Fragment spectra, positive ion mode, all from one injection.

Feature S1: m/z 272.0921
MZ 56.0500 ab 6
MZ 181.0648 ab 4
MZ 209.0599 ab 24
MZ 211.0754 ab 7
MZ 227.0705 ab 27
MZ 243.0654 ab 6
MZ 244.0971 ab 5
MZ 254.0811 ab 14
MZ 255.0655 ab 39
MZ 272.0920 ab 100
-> Composition C15H14NO4+; not identified further. tR 209 s.
Peaks: m/z 272.0920 precursor | m/z 255.0655 C15H11O4+ | m/z 254.0811 C15H12NO3+ | m/z 244.0971 C14H14NO3+ | m/z 243.0654 C14H11O4+ | m/z 227.0705 C14H11O3+ | m/z 211.0754 C14H11O2+ | m/z 209.0599 C14H9O2+ | m/z 181.0648 C13H9O+ | m/z 56.0500 C3H6N+

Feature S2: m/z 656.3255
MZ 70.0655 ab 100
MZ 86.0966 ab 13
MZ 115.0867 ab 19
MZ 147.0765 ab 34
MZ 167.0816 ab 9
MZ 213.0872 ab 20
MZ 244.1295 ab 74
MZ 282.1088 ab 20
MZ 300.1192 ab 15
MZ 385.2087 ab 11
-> C28H46N7O11+; most likely C28H45N7O11 as [M+H]+. No structure assigned. Class: Polypeptides. tR 204 s.
Peaks: m/z 385.2087 C17H29N4O6+ | m/z 300.1192 C12H18N3O6+ | m/z 282.1088 C12H16N3O5+ | m/z 244.1295 C10H18N3O4+ | m/z 213.0872 C9H13N2O4+ | m/z 167.0816 C8H11N2O2+ | m/z 147.0765 C5H11N2O3+ | m/z 115.0867 C5H11N2O+ | m/z 86.0966 C5H12N+ | m/z 70.0655 C4H8N+

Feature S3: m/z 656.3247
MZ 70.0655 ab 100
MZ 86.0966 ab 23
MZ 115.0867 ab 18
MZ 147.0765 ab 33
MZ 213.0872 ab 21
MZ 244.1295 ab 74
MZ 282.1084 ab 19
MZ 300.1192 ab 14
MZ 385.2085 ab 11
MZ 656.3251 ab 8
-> C28H46N7O11+; most likely C28H45N7O11 as [M+H]+. No structure assigned. Class: Polypeptides. tR 177 s.
Peaks: m/z 656.3251 precursor | m/z 300.1192 C12H18N3O6+ | m/z 282.1084 C12H16N3O5+ | m/z 244.1295 C10H18N3O4+ | m/z 213.0872 C9H13N2O4+ | m/z 147.0765 C5H11N2O3+ | m/z 115.0867 C5H11N2O+ | m/z 86.0966 C5H12N+ | m/z 70.0655 C4H8N+

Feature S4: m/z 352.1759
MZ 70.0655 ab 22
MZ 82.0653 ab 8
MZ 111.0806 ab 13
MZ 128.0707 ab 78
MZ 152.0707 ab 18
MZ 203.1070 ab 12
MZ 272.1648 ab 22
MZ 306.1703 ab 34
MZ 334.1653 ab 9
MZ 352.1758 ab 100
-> Ion formula probably C18H26NO6+. tR 209 s.
Peaks: m/z 352.1758 precursor | m/z 334.1653 C18H24NO5+ | m/z 306.1703 C17H24NO4+ | m/z 272.1648 C17H22NO2+ | m/z 203.1070 C13H15O2+ | m/z 152.0707 C8H10NO2+ | m/z 128.0707 C6H10NO2+ | m/z 111.0806 C7H11O+ | m/z 82.0653 C5H8N+ | m/z 70.0655 C4H8N+

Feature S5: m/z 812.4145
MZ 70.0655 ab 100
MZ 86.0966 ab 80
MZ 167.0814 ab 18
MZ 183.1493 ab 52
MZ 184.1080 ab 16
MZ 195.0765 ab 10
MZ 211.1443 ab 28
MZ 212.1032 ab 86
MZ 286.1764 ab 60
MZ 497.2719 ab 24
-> Composition C35H58N9O13+; not identified further. tR 174 s.
Peaks: m/z 286.1764 C13H24N3O4+ | m/z 212.1032 C9H14N3O3+ | m/z 211.1443 C11H19N2O2+ | m/z 195.0765 C9H11N2O3+ | m/z 184.1080 C8H14N3O2+ | m/z 183.1493 C10H19N2O+ | m/z 167.0814 C8H11N2O2+ | m/z 86.0966 C5H12N+ | m/z 70.0655 C4H8N+

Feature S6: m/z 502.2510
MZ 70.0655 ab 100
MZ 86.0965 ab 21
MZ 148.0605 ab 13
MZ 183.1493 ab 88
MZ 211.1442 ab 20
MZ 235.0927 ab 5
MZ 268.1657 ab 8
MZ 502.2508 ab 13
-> C21H36N5O9+; most likely C21H35N5O9 as [M+H]+. No structure assigned. Class: Polypeptides. tR 173 s.
Peaks: m/z 502.2508 precursor | m/z 268.1657 C13H22N3O3+ | m/z 235.0927 C8H15N2O6+ | m/z 211.1442 C11H19N2O2+ | m/z 183.1493 C10H19N2O+ | m/z 148.0605 C5H10NO4+ | m/z 86.0965 C5H12N+ | m/z 70.0655 C4H8N+
Possible structures for C21H35N5O9 [M+H]+ (probability): CCC(C)C(NC(=O)C1CCCN1)C(=O)NCC(=O)NC(CO)C(=O)NC(CCC(=O)O)C(=O)O (in silico) (0.07) | CC(C)CC(NC(=O)C1CCCN1)C(=O)NCC(=O)NC(CO)C(=O)NC(CCC(=O)O)C(=O)O (in silico) (0.03) | something else (0.90)

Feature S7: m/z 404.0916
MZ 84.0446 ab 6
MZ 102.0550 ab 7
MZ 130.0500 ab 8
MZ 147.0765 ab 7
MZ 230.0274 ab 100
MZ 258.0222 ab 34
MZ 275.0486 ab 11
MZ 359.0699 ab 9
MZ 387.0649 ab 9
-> C18H18N3O6S+ fits the precursor and fragments; [M+H]+ of C18H17N3O6S. Structure not assigned. tR 193 s.
Peaks: m/z 387.0649 C18H15N2O6S+ | m/z 359.0699 C17H15N2O5S+ | m/z 275.0486 C13H11N2O3S+ | m/z 258.0222 C13H8NO3S+ | m/z 230.0274 C12H8NO2S+ | m/z 147.0765 C5H11N2O3+ | m/z 130.0500 C5H8NO3+ | m/z 102.0550 C4H8NO2+ | m/z 84.0446 C4H6NO+

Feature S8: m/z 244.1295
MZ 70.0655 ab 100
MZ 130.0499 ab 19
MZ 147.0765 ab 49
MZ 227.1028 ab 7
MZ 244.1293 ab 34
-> Composition C10H18N3O4+; not identified further. Class: Carboxylic acids and derivatives. tR 202 s.
Peaks: m/z 244.1293 precursor | m/z 227.1028 C10H15N2O4+ | m/z 147.0765 C5H11N2O3+ | m/z 130.0499 C5H8NO3+ | m/z 70.0655 C4H8N+

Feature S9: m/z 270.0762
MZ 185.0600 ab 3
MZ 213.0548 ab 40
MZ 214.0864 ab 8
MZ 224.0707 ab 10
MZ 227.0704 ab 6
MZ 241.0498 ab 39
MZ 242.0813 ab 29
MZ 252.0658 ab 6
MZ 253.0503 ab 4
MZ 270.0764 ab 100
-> Composition C15H12NO4+; not identified further. tR 191 s.
Peaks: m/z 270.0764 precursor | m/z 253.0503 C15H9O4+ | m/z 252.0658 C15H10NO3+ | m/z 242.0813 C14H12NO3+ | m/z 241.0498 C14H9O4+ | m/z 227.0704 C14H11O3+ | m/z 224.0707 C14H10NO2+ | m/z 214.0864 C13H12NO2+ | m/z 213.0548 C13H9O3+ | m/z 185.0600 C12H9O2+

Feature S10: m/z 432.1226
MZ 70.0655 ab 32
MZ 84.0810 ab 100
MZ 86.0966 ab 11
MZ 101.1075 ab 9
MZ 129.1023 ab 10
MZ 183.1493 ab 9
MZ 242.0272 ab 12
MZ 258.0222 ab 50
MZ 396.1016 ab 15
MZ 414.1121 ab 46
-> Ion formula probably C20H22N3O6S+. tR 197 s.
Peaks: m/z 414.1121 C20H20N3O5S+ | m/z 396.1016 C20H18N3O4S+ | m/z 258.0222 C13H8NO3S+ | m/z 242.0272 C13H8NO2S+ | m/z 129.1023 C6H13N2O+ | m/z 101.1075 C5H13N2+ | m/z 86.0966 C5H12N+ | m/z 84.0810 C5H10N+ | m/z 70.0655 C4H8N+

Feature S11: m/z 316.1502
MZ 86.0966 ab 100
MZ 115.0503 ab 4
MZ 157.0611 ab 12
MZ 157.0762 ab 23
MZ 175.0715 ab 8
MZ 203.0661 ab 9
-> Ion formula probably C13H22N3O6+. tR 173 s.
Peaks: m/z 203.0661 C7H11N2O5+ | m/z 175.0715 C6H11N2O4+ | m/z 157.0762 C10H9N2+ | m/z 157.0611 C6H9N2O3+ | m/z 115.0503 C4H7N2O2+ | m/z 86.0966 C5H12N+

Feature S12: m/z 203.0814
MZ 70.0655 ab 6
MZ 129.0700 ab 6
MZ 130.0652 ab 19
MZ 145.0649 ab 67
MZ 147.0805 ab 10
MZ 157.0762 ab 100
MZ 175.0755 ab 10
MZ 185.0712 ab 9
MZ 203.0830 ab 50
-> Composition C11H11N2O2+; not identified further. tR 166 s.
Peaks: m/z 203.0830 precursor | m/z 185.0712 C11H9N2O+ | m/z 157.0762 C10H9N2+ | m/z 147.0805 C10H11O+ | m/z 145.0649 C10H9O+ | m/z 130.0652 C9H8N+ | m/z 129.0700 C10H9+

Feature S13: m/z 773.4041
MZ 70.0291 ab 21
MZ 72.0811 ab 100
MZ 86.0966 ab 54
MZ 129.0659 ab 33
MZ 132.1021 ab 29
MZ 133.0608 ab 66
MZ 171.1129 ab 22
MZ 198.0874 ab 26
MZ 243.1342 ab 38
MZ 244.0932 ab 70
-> C33H57N8O13+; most likely C33H56N8O13 as [M+H]+. No structure assigned. tR 171 s.
Peaks: m/z 244.0932 C9H14N3O5+ | m/z 243.1342 C11H19N2O4+ | m/z 198.0874 C8H12N3O3+ | m/z 171.1129 C8H15N2O2+ | m/z 133.0608 C4H9N2O3+ | m/z 132.1021 C6H14NO2+ | m/z 129.0659 C5H9N2O2+ | m/z 86.0966 C5H12N+ | m/z 72.0811 C4H10N+ | m/z 70.0291 C3H4NO+

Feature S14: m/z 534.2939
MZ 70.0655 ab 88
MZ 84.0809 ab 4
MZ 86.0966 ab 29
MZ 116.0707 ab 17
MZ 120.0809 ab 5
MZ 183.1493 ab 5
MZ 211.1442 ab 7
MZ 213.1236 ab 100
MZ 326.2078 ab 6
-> C26H40N5O7+; most likely C26H39N5O7 as [M+H]+. No structure assigned. tR 193 s.
Peaks: m/z 326.2078 C16H28N3O4+ | m/z 213.1236 C10H17N2O3+ | m/z 211.1442 C11H19N2O2+ | m/z 183.1493 C10H19N2O+ | m/z 120.0809 C8H10N+ | m/z 116.0707 C5H10NO2+ | m/z 86.0966 C5H12N+ | m/z 84.0809 C5H10N+ | m/z 70.0655 C4H8N+

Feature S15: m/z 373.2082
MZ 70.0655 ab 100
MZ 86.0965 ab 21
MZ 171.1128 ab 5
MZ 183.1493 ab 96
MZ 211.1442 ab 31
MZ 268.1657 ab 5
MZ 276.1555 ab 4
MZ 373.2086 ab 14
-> Composition C16H29N4O6+; not identified further. Class: Polypeptides. tR 190 s.
Peaks: m/z 373.2086 precursor | m/z 276.1555 C11H22N3O5+ | m/z 268.1657 C13H22N3O3+ | m/z 211.1442 C11H19N2O2+ | m/z 183.1493 C10H19N2O+ | m/z 171.1128 C8H15N2O2+ | m/z 86.0965 C5H12N+ | m/z 70.0655 C4H8N+

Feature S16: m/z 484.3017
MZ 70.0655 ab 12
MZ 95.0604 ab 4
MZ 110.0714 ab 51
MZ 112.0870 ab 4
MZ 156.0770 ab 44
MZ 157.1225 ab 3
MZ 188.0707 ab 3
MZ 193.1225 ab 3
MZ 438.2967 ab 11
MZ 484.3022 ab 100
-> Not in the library, but it fragments like a known compound (CCCCCCCCCCCC(=O)NC(Cc1c[nH]cn1)C(=O)O) offset by +146.0579 = +C6H10O4. Ion C24H42N3O7+, neutral C24H41N3O7. The scaffold is a hypothesis. tR 215 s.
Peaks: m/z 484.3022 precursor | m/z 438.2967 C23H40N3O5+ | m/z 156.0770 C6H10N3O2+ | m/z 112.0870 C5H10N3+ | m/z 110.0714 C5H8N3+ | m/z 95.0604 C5H7N2+

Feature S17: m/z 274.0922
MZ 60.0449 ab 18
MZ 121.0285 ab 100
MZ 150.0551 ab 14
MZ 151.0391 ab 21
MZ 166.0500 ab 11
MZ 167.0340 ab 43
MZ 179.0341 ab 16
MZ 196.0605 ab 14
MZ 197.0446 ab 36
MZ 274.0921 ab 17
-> Putatively N-acetylneuraminate (C11H19NO9, [M+H-2H2O]+): CC(O)=NC1C(O)CC(O)(C(=O)O)OC1C(O)C(O)CO. Belongs to Organic oxygen compounds / Organooxygen compounds. tR 191 s.
Peaks: m/z 274.0921 precursor | m/z 197.0446 C9H9O5+ | m/z 196.0605 C9H10NO4+ | m/z 179.0341 C9H7O4+ | m/z 167.0340 C8H7O4+ | m/z 166.0500 C8H8NO3+ | m/z 151.0391 C8H7O3+ | m/z 150.0551 C8H8NO2+ | m/z 121.0285 C7H5O2+ | m/z 60.0449 C2H6NO+

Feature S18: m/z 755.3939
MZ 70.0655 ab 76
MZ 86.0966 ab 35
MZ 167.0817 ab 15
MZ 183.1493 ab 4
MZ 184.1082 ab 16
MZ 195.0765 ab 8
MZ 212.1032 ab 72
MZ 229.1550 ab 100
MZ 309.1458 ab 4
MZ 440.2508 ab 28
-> C33H55N8O12+; most likely C33H54N8O12 as [M+H]+. No structure assigned. tR 176 s.
Peaks: m/z 229.1550 C11H21N2O3+ | m/z 212.1032 C9H14N3O3+ | m/z 195.0765 C9H11N2O3+ | m/z 184.1082 C8H14N3O2+ | m/z 183.1493 C10H19N2O+ | m/z 167.0817 C8H11N2O2+ | m/z 86.0966 C5H12N+ | m/z 70.0655 C4H8N+

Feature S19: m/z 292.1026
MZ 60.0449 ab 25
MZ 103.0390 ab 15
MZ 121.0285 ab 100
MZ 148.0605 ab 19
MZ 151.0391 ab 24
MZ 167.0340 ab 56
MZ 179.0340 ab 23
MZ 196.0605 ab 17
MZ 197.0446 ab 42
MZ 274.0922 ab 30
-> Composition C11H18NO8+; not identified further. Class: Organooxygen compounds. tR 170 s.
Peaks: m/z 274.0922 C11H16NO7+ | m/z 197.0446 C9H9O5+ | m/z 196.0605 C9H10NO4+ | m/z 179.0340 C9H7O4+ | m/z 167.0340 C8H7O4+ | m/z 151.0391 C8H7O3+ | m/z 148.0605 C5H10NO4+ | m/z 121.0285 C7H5O2+ | m/z 103.0390 C4H7O3+ | m/z 60.0449 C2H6NO+

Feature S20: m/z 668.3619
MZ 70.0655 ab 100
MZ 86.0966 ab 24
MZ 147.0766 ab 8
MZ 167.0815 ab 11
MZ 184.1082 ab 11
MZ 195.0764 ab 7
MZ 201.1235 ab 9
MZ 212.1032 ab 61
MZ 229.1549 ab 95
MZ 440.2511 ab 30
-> C30H50N7O10+; most likely C30H49N7O10 as [M+H]+. No structure assigned. tR 179 s.
Peaks: m/z 440.2511 C20H34N5O6+ | m/z 229.1549 C11H21N2O3+ | m/z 212.1032 C9H14N3O3+ | m/z 201.1235 C9H17N2O3+ | m/z 195.0764 C9H11N2O3+ | m/z 184.1082 C8H14N3O2+ | m/z 167.0815 C8H11N2O2+ | m/z 147.0766 C5H11N2O3+ | m/z 86.0966 C5H12N+ | m/z 70.0655 C4H8N+

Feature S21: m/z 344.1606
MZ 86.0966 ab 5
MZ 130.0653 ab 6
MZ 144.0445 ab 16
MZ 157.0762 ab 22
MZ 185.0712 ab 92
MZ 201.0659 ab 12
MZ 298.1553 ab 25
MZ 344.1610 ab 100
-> Composition C18H22N3O4+; not identified further. Class: Carboxylic acids and derivatives. tR 215 s.
Peaks: m/z 344.1610 precursor | m/z 298.1553 C17H20N3O2+ | m/z 201.0659 C11H9N2O2+ | m/z 185.0712 C11H9N2O+ | m/z 157.0762 C10H9N2+ | m/z 144.0445 C9H6NO+ | m/z 130.0653 C9H8N+ | m/z 86.0966 C5H12N+

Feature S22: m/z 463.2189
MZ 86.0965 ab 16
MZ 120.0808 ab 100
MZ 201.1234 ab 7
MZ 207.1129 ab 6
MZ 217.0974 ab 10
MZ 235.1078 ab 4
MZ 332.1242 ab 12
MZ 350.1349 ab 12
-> C22H31N4O7+; most likely C22H30N4O7 as [M+H]+. No structure assigned. Class: Carboxylic acids and derivatives. tR 188 s.
Peaks: m/z 350.1349 C16H20N3O6+ | m/z 332.1242 C16H18N3O5+ | m/z 235.1078 C12H15N2O3+ | m/z 217.0974 C12H13N2O2+ | m/z 207.1129 C11H15N2O2+ | m/z 201.1234 C9H17N2O3+ | m/z 120.0808 C8H10N+ | m/z 86.0965 C5H12N+
Possible structures for C22H30N4O7 [M+H]+ (probability): CCC(C)C1NC(=O)C(CC(=O)O)NC(=O)C(CO)NC(=O)C(Cc2ccccc2)NC1=O (in silico) (0.11) | CCC(C)C1NC(=O)C(Cc2ccccc2)NC(=O)C(CO)NC(=O)C(CC(=O)O)NC1=O (in silico) (0.09) | something else (0.80)

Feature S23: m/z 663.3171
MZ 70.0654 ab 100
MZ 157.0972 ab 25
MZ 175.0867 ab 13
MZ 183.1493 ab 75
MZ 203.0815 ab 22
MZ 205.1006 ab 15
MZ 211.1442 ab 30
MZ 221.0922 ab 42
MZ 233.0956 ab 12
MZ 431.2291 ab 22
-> C31H47N6O8S+; most likely C31H46N6O8S as [M+H]+. No structure assigned. Class: Polypeptides. tR 202 s.
Peaks: m/z 221.0922 C11H13N2O3+ | m/z 211.1442 C11H19N2O2+ | m/z 203.0815 C11H11N2O2+ | m/z 183.1493 C10H19N2O+ | m/z 175.0867 C10H11N2O+ | m/z 157.0972 C7H13N2O2+ | m/z 70.0654 C4H8N+

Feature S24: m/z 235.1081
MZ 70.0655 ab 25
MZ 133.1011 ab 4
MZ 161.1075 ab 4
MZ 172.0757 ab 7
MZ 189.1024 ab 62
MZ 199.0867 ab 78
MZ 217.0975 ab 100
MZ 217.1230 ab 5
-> C12H15N2O3+; most likely C12H14N2O3 as [M+H]+. No structure assigned. tR 209 s.
Peaks: m/z 217.0975 C12H13N2O2+ | m/z 199.0867 C12H11N2O+ | m/z 189.1024 C11H13N2O+ | m/z 172.0757 C11H10NO+ | m/z 161.1075 C10H13N2+ | m/z 133.1011 C10H13+ | m/z 70.0655 C4H8N+
Possible structures for C12H14N2O3 [M+H]+ (probability): 2-[(2-oxopiperidin-3-yl)amino]benzoic acid, O=C(O)c1ccccc1NC1CCCNC1=O (0.07) | Kleboxymycin, O=C1c2cccc(O)c2NC(O)C2CCCN12 (0.03) | something else (0.90)

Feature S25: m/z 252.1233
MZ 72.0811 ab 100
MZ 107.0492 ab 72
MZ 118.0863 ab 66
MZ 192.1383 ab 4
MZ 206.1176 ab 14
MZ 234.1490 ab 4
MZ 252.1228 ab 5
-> C13H18NO4+; most likely C13H17NO4 as [M+H]+. No structure assigned. Class: Carboxylic acids and derivatives. tR 203 s.
Peaks: m/z 252.1228 precursor | m/z 206.1176 C12H16NO2+ | m/z 118.0863 C5H12NO2+ | m/z 107.0492 C7H7O+ | m/z 72.0811 C4H10N+

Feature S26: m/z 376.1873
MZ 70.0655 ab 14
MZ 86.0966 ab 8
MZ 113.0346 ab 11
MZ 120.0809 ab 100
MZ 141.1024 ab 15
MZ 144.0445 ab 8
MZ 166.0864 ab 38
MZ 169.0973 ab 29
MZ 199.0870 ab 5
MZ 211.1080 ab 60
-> C19H26N3O5+; most likely C19H25N3O5 as [M+H]+. No structure assigned. Class: Carboxylic acids and derivatives. tR 211 s.
Peaks: m/z 211.1080 C10H15N2O3+ | m/z 199.0870 C12H11N2O+ | m/z 169.0973 C8H13N2O2+ | m/z 166.0864 C9H12NO2+ | m/z 144.0445 C9H6NO+ | m/z 141.1024 C7H13N2O+ | m/z 120.0809 C8H10N+ | m/z 113.0346 C4H5N2O2+ | m/z 86.0966 C5H12N+ | m/z 70.0655 C4H8N+
Possible structures for C19H25N3O5 [M+H]+ (probability): CC(C)CC1NC(=O)C(CC(=O)NC(Cc2ccccc2)C(=O)O)NC1=O (in silico) (0.22) | something else (0.78)

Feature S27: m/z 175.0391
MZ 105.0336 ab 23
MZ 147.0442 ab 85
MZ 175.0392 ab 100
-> Composition C10H7O3+; not identified further. tR 192 s.
Peaks: m/z 175.0392 precursor | m/z 147.0442 C9H7O2+ | m/z 105.0336 C7H5O+

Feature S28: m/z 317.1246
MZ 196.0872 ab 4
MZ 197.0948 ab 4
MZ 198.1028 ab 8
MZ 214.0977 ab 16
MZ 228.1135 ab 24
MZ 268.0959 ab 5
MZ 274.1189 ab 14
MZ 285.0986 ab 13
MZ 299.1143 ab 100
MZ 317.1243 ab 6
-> C15H17N4O4+; most likely C15H16N4O4 as [M+H]+. No structure assigned. Class: Pteridines and derivatives. tR 180 s.
Peaks: m/z 317.1243 precursor | m/z 299.1143 C15H15N4O3+ | m/z 285.0986 C14H13N4O3+ | m/z 274.1189 C14H16N3O3+ | m/z 228.1135 C13H14N3O+ | m/z 214.0977 C12H12N3O+ | m/z 198.1028 C12H12N3+ | m/z 196.0872 C12H10N3+

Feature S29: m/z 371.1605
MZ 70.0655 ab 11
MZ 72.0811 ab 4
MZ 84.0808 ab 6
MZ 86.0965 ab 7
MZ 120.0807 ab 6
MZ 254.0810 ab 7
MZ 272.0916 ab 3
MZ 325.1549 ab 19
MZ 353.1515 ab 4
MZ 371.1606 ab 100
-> Ion formula probably C20H23N2O5+. tR 200 s.
Peaks: m/z 371.1606 precursor | m/z 325.1549 C19H21N2O3+ | m/z 272.0916 C15H14NO4+ | m/z 254.0810 C15H12NO3+ | m/z 120.0807 C8H10N+ | m/z 86.0965 C5H12N+ | m/z 84.0808 C5H10N+ | m/z 72.0811 C4H10N+ | m/z 70.0655 C4H8N+

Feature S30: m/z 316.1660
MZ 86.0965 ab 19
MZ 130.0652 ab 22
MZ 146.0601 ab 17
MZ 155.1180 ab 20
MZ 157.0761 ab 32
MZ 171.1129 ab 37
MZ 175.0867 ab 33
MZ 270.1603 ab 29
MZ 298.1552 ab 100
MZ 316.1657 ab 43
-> C17H21N3O3, [M+H]+, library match (level 2). SMILES CC(C)CC1NC(=O)C2CC3(O)c4ccccc4NC3N2C1=O Isomers are not excluded. Class: Organoheterocyclic compounds > Indoles and derivatives. tR 199 s.
Peaks: m/z 316.1657 precursor | m/z 298.1552 C17H20N3O2+ | m/z 270.1603 C16H20N3O+ | m/z 175.0867 C10H11N2O+ | m/z 171.1129 C8H15N2O2+ | m/z 157.0761 C10H9N2+ | m/z 155.1180 C8H15N2O+ | m/z 146.0601 C9H8NO+ | m/z 130.0652 C9H8N+ | m/z 86.0965 C5H12N+

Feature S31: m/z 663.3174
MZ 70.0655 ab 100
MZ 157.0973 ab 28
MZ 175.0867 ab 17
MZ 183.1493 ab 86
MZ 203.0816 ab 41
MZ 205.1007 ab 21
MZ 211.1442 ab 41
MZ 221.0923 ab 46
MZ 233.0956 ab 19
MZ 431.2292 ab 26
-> C31H47N6O8S+; most likely C31H46N6O8S as [M+H]+. No structure assigned. Class: Polypeptides. tR 180 s.
Peaks: m/z 221.0923 C11H13N2O3+ | m/z 211.1442 C11H19N2O2+ | m/z 203.0816 C11H11N2O2+ | m/z 183.1493 C10H19N2O+ | m/z 175.0867 C10H11N2O+ | m/z 157.0973 C7H13N2O2+ | m/z 70.0655 C4H8N+

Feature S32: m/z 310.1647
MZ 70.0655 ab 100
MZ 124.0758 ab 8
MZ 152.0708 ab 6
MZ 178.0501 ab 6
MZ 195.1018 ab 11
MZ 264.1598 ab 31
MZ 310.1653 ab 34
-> Composition C16H24NO5+; not identified further. tR 215 s.
Peaks: m/z 310.1653 precursor | m/z 264.1598 C15H22NO3+ | m/z 195.1018 C11H15O3+ | m/z 178.0501 C9H8NO3+ | m/z 152.0708 C8H10NO2+ | m/z 124.0758 C7H10NO+ | m/z 70.0655 C4H8N+

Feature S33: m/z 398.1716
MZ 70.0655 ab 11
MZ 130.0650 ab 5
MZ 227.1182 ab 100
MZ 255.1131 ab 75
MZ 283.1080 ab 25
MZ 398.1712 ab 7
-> C21H24N3O5+; most likely C21H23N3O5 as [M+H]+. No structure assigned. Class: Carboxylic acids and derivatives. tR 207 s.
Peaks: m/z 398.1712 precursor | m/z 283.1080 C16H15N2O3+ | m/z 255.1131 C15H15N2O2+ | m/z 227.1182 C14H15N2O+ | m/z 130.0650 C9H8N+ | m/z 70.0655 C4H8N+

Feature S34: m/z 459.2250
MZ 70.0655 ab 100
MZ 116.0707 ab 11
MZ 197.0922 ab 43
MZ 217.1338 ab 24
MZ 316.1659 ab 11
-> C23H31N4O6+; most likely C23H30N4O6 as [M+H]+. No structure assigned. Class: Polypeptides. tR 186 s.
Peaks: m/z 316.1659 C17H22N3O3+ | m/z 217.1338 C13H17N2O+ | m/z 197.0922 C9H13N2O3+ | m/z 116.0707 C5H10NO2+ | m/z 70.0655 C4H8N+
Possible structures for C23H30N4O6 [M+H]+ (probability): CC(=O)NCC(=O)N1CCCC1C(=O)NC(Cc1ccccc1)C(=O)N1CCCC1C(=O)O (in silico) (0.22) | something else (0.78)

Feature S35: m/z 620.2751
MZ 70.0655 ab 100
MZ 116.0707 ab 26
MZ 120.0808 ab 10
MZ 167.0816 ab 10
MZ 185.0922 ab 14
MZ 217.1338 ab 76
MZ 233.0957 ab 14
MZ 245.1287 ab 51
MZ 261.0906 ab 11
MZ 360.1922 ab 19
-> C29H42N5O8S+; most likely C29H41N5O8S as [M+H]+. No structure assigned. Class: Polypeptides. tR 192 s.
Peaks: m/z 245.1287 C14H17N2O2+ | m/z 217.1338 C13H17N2O+ | m/z 185.0922 C8H13N2O3+ | m/z 167.0816 C8H11N2O2+ | m/z 120.0808 C8H10N+ | m/z 116.0707 C5H10NO2+ | m/z 70.0655 C4H8N+
Possible structures for C29H41N5O8S [M+H]+ (probability): CSCCC(NC(=O)C(N)CCC(=O)O)C(=O)N1CCCC1C(=O)NC(Cc1ccccc1)C(=O)N1CCCC1C(=O)O (in silico) (0.23) | something else (0.77)

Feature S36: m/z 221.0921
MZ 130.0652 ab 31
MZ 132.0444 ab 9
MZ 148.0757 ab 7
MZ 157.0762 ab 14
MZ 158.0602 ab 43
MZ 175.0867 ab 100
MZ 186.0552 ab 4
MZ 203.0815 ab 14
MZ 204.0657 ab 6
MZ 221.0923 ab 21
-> Composition C11H13N2O3+; not identified further. Class: Indoles and derivatives. tR 181 s.
Peaks: m/z 221.0923 precursor | m/z 204.0657 C11H10NO3+ | m/z 203.0815 C11H11N2O2+ | m/z 186.0552 C11H8NO2+ | m/z 175.0867 C10H11N2O+ | m/z 158.0602 C10H8NO+ | m/z 157.0762 C10H9N2+ | m/z 148.0757 C9H10NO+ | m/z 132.0444 C8H6NO+ | m/z 130.0652 C9H8N+

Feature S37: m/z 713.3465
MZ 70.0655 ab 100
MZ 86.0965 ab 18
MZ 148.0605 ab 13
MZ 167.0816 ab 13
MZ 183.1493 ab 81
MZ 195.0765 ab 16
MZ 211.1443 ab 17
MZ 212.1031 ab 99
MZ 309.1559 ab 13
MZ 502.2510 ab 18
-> C30H49N8O12+; most likely C30H48N8O12 as [M+H]+. No structure assigned. Class: Polypeptides. tR 173 s.
Peaks: m/z 502.2510 C21H36N5O9+ | m/z 309.1559 C14H21N4O4+ | m/z 212.1031 C9H14N3O3+ | m/z 211.1443 C11H19N2O2+ | m/z 195.0765 C9H11N2O3+ | m/z 183.1493 C10H19N2O+ | m/z 167.0816 C8H11N2O2+ | m/z 148.0605 C5H10NO4+ | m/z 86.0965 C5H12N+ | m/z 70.0655 C4H8N+

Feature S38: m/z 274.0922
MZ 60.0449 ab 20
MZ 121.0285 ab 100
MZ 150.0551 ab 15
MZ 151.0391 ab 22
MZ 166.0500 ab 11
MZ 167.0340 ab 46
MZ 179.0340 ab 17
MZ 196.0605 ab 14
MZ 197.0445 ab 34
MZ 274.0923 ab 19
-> Composition C11H16NO7+; not identified further. Class: Organooxygen compounds. tR 168 s.
Peaks: m/z 274.0923 precursor | m/z 197.0445 C9H9O5+ | m/z 196.0605 C9H10NO4+ | m/z 179.0340 C9H7O4+ | m/z 167.0340 C8H7O4+ | m/z 166.0500 C8H8NO3+ | m/z 151.0391 C8H7O3+ | m/z 150.0551 C8H8NO2+ | m/z 121.0285 C7H5O2+ | m/z 60.0449 C2H6NO+

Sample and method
Study organism: Bacteria
MS platform: Q Exactive
Preparation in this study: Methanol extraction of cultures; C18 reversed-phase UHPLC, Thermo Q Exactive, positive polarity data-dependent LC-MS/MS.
Strain: JB182
Treatment: iron added
Data set: Cheese culture extracts 20190516
MassIVE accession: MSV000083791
